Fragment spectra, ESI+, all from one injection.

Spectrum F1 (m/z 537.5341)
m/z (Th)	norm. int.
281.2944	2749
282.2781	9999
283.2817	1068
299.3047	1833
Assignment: Ion C34H69N2O2+, likely [M+H]+ of C34H68N2O2; structure open. Class: Fatty Acyls. Estimated probability 1.00. Retention 314 s.
Structure candidates for C34H68N2O2 [M+H]+, most likely first: N-[2-(hexadecanoylamino)ethyl]hexadecanamide, CCCCCCCCCCCCCCCC(=O)NCCNC(=O)CCCCCCCCCCCCCCC 58% | something else 42%
Peak assignments: 299.3047 = C18H39N2O+ | 282.2781 = C18H36NO+ | 281.2944 = C18H37N2+

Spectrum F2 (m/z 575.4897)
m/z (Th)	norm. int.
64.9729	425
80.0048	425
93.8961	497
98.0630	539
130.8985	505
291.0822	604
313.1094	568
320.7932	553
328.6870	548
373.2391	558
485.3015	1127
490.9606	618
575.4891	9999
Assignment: Unknown. Retention 317 s.

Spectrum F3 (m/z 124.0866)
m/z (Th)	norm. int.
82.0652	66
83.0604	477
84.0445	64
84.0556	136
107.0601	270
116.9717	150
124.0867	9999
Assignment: The ion is C6H10N3+. Estimated probability 1.00. Retention 318 s.
Peak assignments: 124.0867 = precursor | 107.0601 = C6H7N2+ | 84.0556 = C3H6N3+ | 83.0604 = C4H7N2+ | 82.0652 = C5H8N+

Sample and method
Acquired on: Q Exactive
Method: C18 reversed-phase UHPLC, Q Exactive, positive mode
Run type: blank
Data set: SEED - Rat Cecum
Accession: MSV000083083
